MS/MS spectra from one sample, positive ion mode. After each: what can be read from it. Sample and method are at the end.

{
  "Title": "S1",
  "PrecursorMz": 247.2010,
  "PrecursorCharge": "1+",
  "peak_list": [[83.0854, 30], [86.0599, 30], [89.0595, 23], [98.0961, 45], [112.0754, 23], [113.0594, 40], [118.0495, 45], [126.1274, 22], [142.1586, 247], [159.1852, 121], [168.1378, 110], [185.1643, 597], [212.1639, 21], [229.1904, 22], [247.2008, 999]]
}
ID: Ion C12H27N2O3+, likely [M+H]+ of C12H26N2O3; structure open. (p = 0.86). Eluted at 1.8 min.
Fragment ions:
- 83.0854 = C6H11+
- 86.0599 = C4H8NO+
- 98.0961 = C6H12N+
- 113.0594 = C6H9O2+
- 118.0495 = C4H8NO3+
- 142.1586 = C9H20N+
- 159.1852 = C9H23N2+
- 168.1378 = C10H18NO+
- 185.1643 = C10H21N2O+
- 247.2008 = C12H27N2O3+ (precursor)
Chance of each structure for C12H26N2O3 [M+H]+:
- NCCCCCCCCCNC(=O)OCCO (in silico) 13%
- none of these 87%

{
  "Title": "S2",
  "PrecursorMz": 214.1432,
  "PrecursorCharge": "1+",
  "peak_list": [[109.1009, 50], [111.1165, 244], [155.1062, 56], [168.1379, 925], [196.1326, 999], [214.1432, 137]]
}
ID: Ion C11H20NO3+, likely [M+H]+ of C11H19NO3; structure open. (p = 0.96). Eluted at 1.9 min.
Fragment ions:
- 109.1009 = C8H13+
- 111.1165 = C8H15+
- 155.1062 = C9H15O2+
- 168.1379 = C10H18NO+
- 196.1326 = C11H18NO2+
- 214.1432 = C11H20NO3+ (precursor)
Chance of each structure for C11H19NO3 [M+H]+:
- CNC(=O)C1CCC(C)(C(=O)O)C1(C)C 10%
- CNC(=O)C1(C)CCC(C(=O)O)C1(C)C 4%
- none of these 86%

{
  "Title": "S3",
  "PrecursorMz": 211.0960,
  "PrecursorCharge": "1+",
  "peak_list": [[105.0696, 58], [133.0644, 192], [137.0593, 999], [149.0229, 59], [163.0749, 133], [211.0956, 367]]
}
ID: The ion is C11H15O4+. (p = 1.00). Eluted at 1.9 min.
Fragment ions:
- 105.0696 = C8H9+
- 133.0644 = C9H9O+
- 137.0593 = C8H9O2+
- 149.0229 = C8H5O3+
- 163.0749 = C10H11O2+
- 211.0956 = C11H15O4+ (precursor)

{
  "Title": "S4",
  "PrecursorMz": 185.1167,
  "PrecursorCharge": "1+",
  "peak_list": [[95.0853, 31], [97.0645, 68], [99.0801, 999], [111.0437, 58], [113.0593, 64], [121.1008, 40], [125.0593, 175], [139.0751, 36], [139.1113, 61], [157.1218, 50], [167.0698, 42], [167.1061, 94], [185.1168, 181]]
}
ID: The ion is C10H17O3+. (p = 0.99). Eluted at 1.9 min.
Fragment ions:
- 97.0645 = C6H9O+
- 99.0801 = C6H11O+
- 111.0437 = C6H7O2+
- 113.0593 = C6H9O2+
- 121.1008 = C9H13+
- 125.0593 = C7H9O2+
- 139.1113 = C9H15O+
- 157.1218 = C9H17O2+
- 167.1061 = C10H15O2+
- 185.1168 = C10H17O3+ (precursor)

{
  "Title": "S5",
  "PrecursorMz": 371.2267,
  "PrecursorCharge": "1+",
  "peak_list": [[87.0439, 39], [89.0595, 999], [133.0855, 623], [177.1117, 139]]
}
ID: [M+H]+ of C16H34O9: Octaethylene glycol, OCCOCCOCCOCCOCCOCCOCCOCCO. Class: Organooxygen compounds. (p = 0.92). Eluted at 1.9 min.
Fragment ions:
- 89.0595 = C4H9O2+
- 133.0855 = C6H13O3+
- 177.1117 = C8H17O4+
Chance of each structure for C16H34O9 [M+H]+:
- Octaethylene glycol, OCCOCCOCCOCCOCCOCCOCCOCCO 92%
- none of these 8%

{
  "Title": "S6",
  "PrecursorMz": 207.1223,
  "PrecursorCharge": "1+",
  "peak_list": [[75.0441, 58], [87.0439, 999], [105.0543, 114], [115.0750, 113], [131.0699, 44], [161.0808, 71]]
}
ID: Ion C9H19O5+, likely [M+H]+ of C9H18O5; structure open. (p = 0.87). Eluted at 1.9 min.
Fragment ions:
- 75.0441 = C3H7O2+
- 87.0439 = C4H7O2+
- 105.0543 = C4H9O3+
- 115.0750 = C6H11O2+
- 131.0699 = C6H11O3+
- 161.0808 = C7H13O4+

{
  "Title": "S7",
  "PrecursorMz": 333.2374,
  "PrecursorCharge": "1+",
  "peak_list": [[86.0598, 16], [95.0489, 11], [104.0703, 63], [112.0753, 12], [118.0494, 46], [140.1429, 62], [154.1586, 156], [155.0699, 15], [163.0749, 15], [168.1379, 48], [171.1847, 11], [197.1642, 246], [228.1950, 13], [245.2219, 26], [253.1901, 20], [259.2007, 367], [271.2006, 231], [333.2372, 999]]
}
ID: Ion C16H33N2O5+, likely [M+H]+ of C16H32N2O5; structure open. (p = 0.94). Eluted at 2.0 min.
Fragment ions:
- 86.0598 = C4H8NO+
- 104.0703 = C4H10NO2+
- 118.0494 = C4H8NO3+
- 140.1429 = C9H18N+
- 154.1586 = C10H20N+
- 155.0699 = C8H11O3+
- 163.0749 = C10H11O2+
- 168.1379 = C10H18NO+
- 197.1642 = C11H21N2O+
- 245.2219 = C13H29N2O2+
- 253.1901 = C14H25N2O2+
- 259.2007 = C13H27N2O3+
- 271.2006 = C14H27N2O3+
- 333.2372 = C16H33N2O5+ (precursor)

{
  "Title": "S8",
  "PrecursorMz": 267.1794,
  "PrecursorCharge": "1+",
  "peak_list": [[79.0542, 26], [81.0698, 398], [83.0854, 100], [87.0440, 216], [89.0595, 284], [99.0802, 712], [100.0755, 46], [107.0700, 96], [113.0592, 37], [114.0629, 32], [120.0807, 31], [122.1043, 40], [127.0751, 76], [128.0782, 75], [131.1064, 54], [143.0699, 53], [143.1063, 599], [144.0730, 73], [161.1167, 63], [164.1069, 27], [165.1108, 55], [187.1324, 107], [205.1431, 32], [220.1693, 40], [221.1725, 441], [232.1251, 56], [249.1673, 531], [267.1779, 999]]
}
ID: Ion C12H27O6+, likely [M+H]+ of C12H26O6; structure open. (p = 0.96). Eluted at 2.0 min.
Fragment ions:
- 81.0698 = C6H9+
- 83.0854 = C6H11+
- 87.0440 = C4H7O2+
- 89.0595 = C4H9O2+
- 99.0802 = C6H11O+
- 107.0700 = C4H11O3+
- 113.0592 = C6H9O2+
- 127.0751 = C7H11O2+
- 131.1064 = C7H15O2+
- 143.0699 = C7H11O3+
- 143.1063 = C8H15O2+
- 161.1167 = C8H17O3+
- 165.1108 = C7H17O4+
- 187.1324 = C10H19O3+
- 205.1431 = C10H21O4+
- 267.1779 = C12H27O6+ (precursor)
Chance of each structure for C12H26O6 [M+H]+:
- CCC(CO)(COCCO)COCCOCCO (in silico) 9%
- 2-[2,2-bis(2-hydroxyethoxymethyl)butoxy]ethanol, CCC(COCCO)(COCCO)COCCO 3%
- none of these 88%

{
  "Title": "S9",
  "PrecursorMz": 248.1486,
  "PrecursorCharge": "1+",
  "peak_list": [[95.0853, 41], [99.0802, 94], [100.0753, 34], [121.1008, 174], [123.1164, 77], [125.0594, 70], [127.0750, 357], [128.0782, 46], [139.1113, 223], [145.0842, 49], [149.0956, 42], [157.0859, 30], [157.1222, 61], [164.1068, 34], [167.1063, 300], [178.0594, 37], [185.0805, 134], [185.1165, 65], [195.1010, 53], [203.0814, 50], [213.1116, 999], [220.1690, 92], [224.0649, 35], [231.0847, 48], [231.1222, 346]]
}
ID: Ion C11H22NO5+, likely [M+NH4]+ of C11H18O5; structure open. (p = 0.98). Eluted at 2.0 min.
Fragment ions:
- 95.0853 = C7H11+
- 99.0802 = C6H11O+
- 121.1008 = C9H13+
- 123.1164 = C9H15+
- 125.0594 = C7H9O2+
- 127.0750 = C7H11O2+
- 139.1113 = C9H15O+
- 149.0956 = C10H13O+
- 157.1222 = C9H17O2+
- 167.1063 = C10H15O2+
- 185.0805 = C9H13O4+
- 185.1165 = C10H17O3+
- 195.1010 = C11H15O3+
- 213.1116 = C11H17O4+
- 231.1222 = C11H19O5+

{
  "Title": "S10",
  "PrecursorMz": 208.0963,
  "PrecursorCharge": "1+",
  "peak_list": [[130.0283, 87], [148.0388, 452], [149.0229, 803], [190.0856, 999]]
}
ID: Ion C11H14NO3+, likely [M+H]+ of C11H13NO3; structure open. (p = 0.90). Eluted at 2.0 min.
Fragment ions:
- 148.0388 = C8H6NO2+
- 149.0229 = C8H5O3+
- 190.0856 = C11H12NO2+
Chance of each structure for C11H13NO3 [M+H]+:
- 2-(propylcarbamoyl)benzoic acid, CCCNC(=O)c1ccccc1C(=O)O 7%
- 2-(propan-2-ylcarbamoyl)benzoic acid, CC(C)NC(=O)c1ccccc1C(=O)O 3%
- none of these 90%

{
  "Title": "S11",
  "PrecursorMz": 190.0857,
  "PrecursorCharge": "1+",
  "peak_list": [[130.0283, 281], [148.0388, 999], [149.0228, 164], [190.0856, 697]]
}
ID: The ion is C11H12NO2+. (p = 0.98). Eluted at 2.0 min.
Fragment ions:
- 148.0388 = C8H6NO2+
- 190.0856 = C11H12NO2+ (precursor)
Chance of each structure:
- 2-propan-2-ylisoindole-1,3-dione, CC(C)N1C(=O)c2ccccc2C1=O as [M+H]+ 8%
- 2-(propylcarbamoyl)benzoic acid, CCCNC(=O)c1ccccc1C(=O)O as [M+H-H2O]+ 6%
- 2-propylisoindole-1,3-dione, CCCN1C(=O)c2ccccc2C1=O as [M+H]+ 5%
- none of these 81%

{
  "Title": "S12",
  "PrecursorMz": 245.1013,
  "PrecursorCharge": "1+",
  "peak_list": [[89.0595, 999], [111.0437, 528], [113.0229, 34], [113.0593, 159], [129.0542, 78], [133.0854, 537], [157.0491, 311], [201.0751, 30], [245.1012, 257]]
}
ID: Tentative composition C11H17O6+. (p = 0.51). Eluted at 2.0 min.
Fragment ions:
- 89.0595 = C4H9O2+
- 111.0437 = C6H7O2+
- 113.0593 = C6H9O2+
- 129.0542 = C6H9O3+
- 133.0854 = C6H13O3+
- 157.0491 = C7H9O4+
- 245.1012 = C11H17O6+ (precursor)

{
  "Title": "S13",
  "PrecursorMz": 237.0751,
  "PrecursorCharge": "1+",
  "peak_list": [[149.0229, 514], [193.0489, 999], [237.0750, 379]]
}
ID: The ion is C12H13O5+. (p = 0.97). Eluted at 2.0 min.
Fragment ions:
- 149.0229 = C8H5O3+
- 193.0489 = C10H9O4+
- 237.0750 = C12H13O5+ (precursor)
Chance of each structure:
- Bis(2-Hydroxyethyl) terephthalate, O=C(OCCO)c1ccc(C(=O)OCCO)cc1 as [M+H-H2O]+ 25%
- O=C1OCCOCCOC(=O)c2ccccc21 as [M+H]+ 8%
- O=C1OCCOCCOC(=O)c2cccc1c2 as [M+H]+ 7%
- O=C1OCCOCCOC(=O)c2ccc1cc2 as [M+H]+ 7%
- none of these 53%

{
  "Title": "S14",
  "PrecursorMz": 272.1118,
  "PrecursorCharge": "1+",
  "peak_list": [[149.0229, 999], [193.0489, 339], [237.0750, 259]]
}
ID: The ion is C12H18NO6+. Class: Benzene and substituted derivatives. (p = 0.99). Eluted at 2.0 min.
Fragment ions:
- 149.0229 = C8H5O3+
- 193.0489 = C10H9O4+
- 237.0750 = C12H13O5+
Chance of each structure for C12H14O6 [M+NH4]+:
- Bis(2-Hydroxyethyl) terephthalate, O=C(OCCO)c1ccc(C(=O)OCCO)cc1 8%
- 2-[2-(2-hydroxyethoxy)ethoxycarbonyl]benzoic acid, O=C(O)c1ccccc1C(=O)OCCOCCO 5%
- 4-[2-(2-hydroxyethoxy)ethoxycarbonyl]benzoic acid, O=C(O)c1ccc(C(=O)OCCOCCO)cc1 4%
- none of these 83%

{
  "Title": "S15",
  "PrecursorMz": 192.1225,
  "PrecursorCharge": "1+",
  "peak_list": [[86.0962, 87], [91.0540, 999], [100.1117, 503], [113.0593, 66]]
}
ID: Tentative composition C8H18NO4+. (p = 0.80). Eluted at 2.1 min.
Fragment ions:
- 86.0962 = C5H12N+
- 91.0540 = C7H7+
- 100.1117 = C6H14N+
- 113.0593 = C6H9O2+

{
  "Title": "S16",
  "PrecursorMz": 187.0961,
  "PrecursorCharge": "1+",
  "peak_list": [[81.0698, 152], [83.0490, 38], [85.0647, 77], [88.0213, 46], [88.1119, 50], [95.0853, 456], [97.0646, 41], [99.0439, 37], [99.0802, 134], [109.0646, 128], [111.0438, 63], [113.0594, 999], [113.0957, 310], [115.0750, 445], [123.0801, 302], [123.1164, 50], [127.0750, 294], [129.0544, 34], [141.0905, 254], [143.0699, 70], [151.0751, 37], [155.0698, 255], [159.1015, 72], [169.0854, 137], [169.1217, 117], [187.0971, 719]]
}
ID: The ion is C9H15O4+. (p = 1.00). Eluted at 2.1 min.
Fragment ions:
- 81.0698 = C6H9+
- 85.0647 = C5H9O+
- 95.0853 = C7H11+
- 97.0646 = C6H9O+
- 99.0802 = C6H11O+
- 109.0646 = C7H9O+
- 111.0438 = C6H7O2+
- 113.0594 = C6H9O2+
- 113.0957 = C7H13O+
- 115.0750 = C6H11O2+
- 123.0801 = C8H11O+
- 127.0750 = C7H11O2+
- 141.0905 = C8H13O2+
- 143.0699 = C7H11O3+
- 155.0698 = C8H11O3+
- 159.1015 = C8H15O3+
- 169.0854 = C9H13O3+
- 187.0971 = C9H15O4+ (precursor)

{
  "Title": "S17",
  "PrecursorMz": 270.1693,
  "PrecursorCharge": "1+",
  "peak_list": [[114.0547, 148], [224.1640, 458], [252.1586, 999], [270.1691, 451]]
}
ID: Ion C14H24NO4+, likely [M+H]+ of C14H23NO4; structure open. (p = 0.84). Eluted at 2.1 min.
Fragment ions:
- 114.0547 = C5H8NO2+
- 224.1640 = C13H22NO2+
- 252.1586 = C14H22NO3+
- 270.1691 = C14H24NO4+ (precursor)
Chance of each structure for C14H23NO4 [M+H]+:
- O=C(O)CCCCCCCC(=O)C=CC=NCCO 28%
- CCCCCCCC(=O)C1=C(O)C(CCO)NC1=O 5%
- none of these 67%

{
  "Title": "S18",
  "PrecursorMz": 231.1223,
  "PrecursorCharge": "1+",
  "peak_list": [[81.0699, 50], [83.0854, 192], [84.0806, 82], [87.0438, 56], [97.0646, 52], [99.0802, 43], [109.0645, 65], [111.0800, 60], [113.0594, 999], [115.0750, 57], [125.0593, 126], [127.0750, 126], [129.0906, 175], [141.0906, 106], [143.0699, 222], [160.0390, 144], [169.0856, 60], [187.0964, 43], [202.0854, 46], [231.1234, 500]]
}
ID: Tentative composition C11H19O5+. (p = 0.83). Eluted at 2.1 min.
Fragment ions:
- 81.0699 = C6H9+
- 83.0854 = C6H11+
- 87.0438 = C4H7O2+
- 97.0646 = C6H9O+
- 99.0802 = C6H11O+
- 109.0645 = C7H9O+
- 111.0800 = C7H11O+
- 113.0594 = C6H9O2+
- 115.0750 = C6H11O2+
- 125.0593 = C7H9O2+
- 127.0750 = C7H11O2+
- 129.0906 = C7H13O2+
- 141.0906 = C8H13O2+
- 143.0699 = C7H11O3+
- 169.0856 = C9H13O3+
- 187.0964 = C9H15O4+
- 231.1234 = C11H19O5+ (precursor)

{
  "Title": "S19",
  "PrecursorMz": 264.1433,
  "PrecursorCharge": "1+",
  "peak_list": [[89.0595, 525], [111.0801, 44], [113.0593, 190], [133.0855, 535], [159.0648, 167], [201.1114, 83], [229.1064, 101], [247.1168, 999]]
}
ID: The ion is C11H22NO6+. (p = 0.97). Eluted at 2.1 min.
Fragment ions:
- 89.0595 = C4H9O2+
- 111.0801 = C7H11O+
- 113.0593 = C6H9O2+
- 133.0855 = C6H13O3+
- 159.0648 = C7H11O4+
- 201.1114 = C10H17O4+
- 229.1064 = C11H17O5+
- 247.1168 = C11H19O6+

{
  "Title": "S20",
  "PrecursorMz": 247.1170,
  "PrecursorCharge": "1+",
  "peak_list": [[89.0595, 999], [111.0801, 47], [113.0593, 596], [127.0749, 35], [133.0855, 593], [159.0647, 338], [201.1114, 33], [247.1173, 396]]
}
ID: Tentative composition C11H19O6+. (p = 0.60) Co-elutes with S19, which gives this ion as a fragment: possibly formed in the source. Eluted at 2.1 min.
Fragment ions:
- 89.0595 = C4H9O2+
- 111.0801 = C7H11O+
- 113.0593 = C6H9O2+
- 133.0855 = C6H13O3+
- 159.0647 = C7H11O4+
- 247.1173 = C11H19O6+ (precursor)

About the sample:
Organism or sample type: Homo sapiens
Instrument: Q Exactive
Preparation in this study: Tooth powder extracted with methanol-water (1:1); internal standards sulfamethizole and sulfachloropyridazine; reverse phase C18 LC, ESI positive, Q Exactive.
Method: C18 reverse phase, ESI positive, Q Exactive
Clinical group: no disease reported
Extract: methanol-water (1:1)
Material: tooth powder
Dataset: phase2 1000 teeth
